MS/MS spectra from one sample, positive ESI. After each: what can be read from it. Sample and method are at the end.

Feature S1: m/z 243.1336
69.070:19[C5H9+] 83.060:8[C4H7N2+] 84.044:21[C4H6NO+] 101.071:8[C4H9N2O+] 114.091:14[C6H12NO+] 129.066:18[C5H9N2O2+] 130.050:100[C5H8NO3+] 147.076:23[C5H11N2O3+ (C6H8O lost)] 226.107:11[C11H16NO4+ (NH3 lost)] 243.134:14[C11H19N2O4+ precursor]
Interpretation: C11H19N2O4+; most likely C11H18N2O4 as [M+H]+. No structure assigned. Class: Carboxylic acids and derivatives. Estimated probability 0.74. RT = 93 s

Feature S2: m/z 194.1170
58.066:13[C3H8N+] 69.070:23[C5H9+] 70.065:12[C4H8N+] 70.073:9 91.054:37[C7H7+] 115.075:14[C6H11O2+ (C5H5N lost)] 135.044:50[C8H7O2+ (C3H9N lost)] 176.083:14[C11H12O2+•] 177.074:19 194.117:100[C11H16NO2+ precursor]
Interpretation: The ion is C11H16NO2+. Estimated probability 0.96. RT = 96 s.
Chance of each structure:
- 6% 1,3-Benzodioxolylbutanamine, CCC(N)Cc1ccc2c(c1)OCO2 as [M+H]+
- 5% 5,6,7,8-tetrahydro-2-naphthoic acid, O=C(O)c1ccc2c(c1)CCCC2 as [M+NH4]+
- 89% not listed

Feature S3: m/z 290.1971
60.081:10[C3H10N+] 61.040:3 85.028:100[C4H5O2+] 86.096:6[C5H12N+] 87.080:6[C5H11O+] 91.054:3 130.050:3 145.049:21[C6H9O4+] 199.096:7 290.196:62[C14H28NO5+ precursor]
Interpretation: acylcarnitine; CAR 7:0;O; C14H27NO5; [M+H]+. Only the carbons, unsaturation and extra oxygens of the chain are known. RT = 98 s

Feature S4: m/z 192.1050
61.011:27[C2H5S+] 69.070:100[C5H9+] 73.065:17[C4H9O+] 87.026:7[C4H7S+] 91.054:3 97.065:27[C6H9O+ (C2H9NOS lost)] 115.075:64[C6H11O2+ (C2H7NS lost)] 129.037:3 175.079:85[C8H15O2S+ (NH3 lost)] 176.082:4
Interpretation: The ion is C8H18NO2S+. Estimated probability 1.00. RT = 99 s

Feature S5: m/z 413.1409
74.060:1[C3H8NO+] 102.055:1[C4H8NO2+] 120.065:19[C4H10NO3+ from *NC(C(=O)O)C(C)O] 136.062:100[C5H6N5+ protonated adenine] 137.065:3 162.041:85[C6H4N5O+] 163.044:1 281.099:59[C10H13N6O4+ from *n1cnc2c(NC(=O)NC(C(=O)O)C(C)O)ncnc21] 282.101:4
Interpretation: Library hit: N6-Threonylcarbamoyladenosine; C15H20N6O8; [M+H]+; O=C(O)C(NC(=O)Nc1ncnc2c1ncn2C1OC(CO)C(O)C1O)C(C)O. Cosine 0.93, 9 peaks. RT = 102 s

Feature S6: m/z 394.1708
59.050:43[C3H7O+] 84.044:21 109.065:19[C7H9O+] 109.101:23[C8H13+] 129.066:21 130.050:100 137.096:34[C9H13O+] 141.018:26[C6H5O4+] 165.091:84[C10H13O2+] 183.101:48[C10H15O3+]
Interpretation: The ion is C16H28NO10+. Estimated probability 1.00. RT = 103 s

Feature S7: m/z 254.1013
61.040:35 76.040:44[C2H6NO2+] 94.065:40[C6H8N+] 146.096:32[C10H12N+] 164.107:33[C10H14NO+ (C2H2O4 lost)] 177.029:51 180.102:55[C10H14NO2+ (C2H2O3 lost)] 208.097:100[C11H14NO3+ (CH2O2 lost)] 236.092:46[C12H14NO4+ (H2O lost)] 254.101:32[C12H16NO5+ precursor]
Interpretation: The ion is C12H16NO5+. Estimated probability 0.98. RT = 108 s

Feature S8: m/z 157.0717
55.055:9 83.049:19 98.060:13 110.071:7 112.076:14 114.066:100[C4H8N3O+ (HNCO lost)] 116.071:8 116.997:7 125.003:11 135.007:11
Interpretation: C5H9N4O2+; most likely C5H8N4O2 as [M+H]+. No structure assigned. Estimated probability 0.96. RT = 109 s

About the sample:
Organism: Homo sapiens
Mass spectrometer: Q Exactive
Preparation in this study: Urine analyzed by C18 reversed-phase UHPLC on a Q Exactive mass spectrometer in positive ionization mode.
Material: urine
Method: C18 RP-UHPLC positive mode, Q Exactive
Clinical group: type 1 diabetes
Study: SEED Grants - - Urine
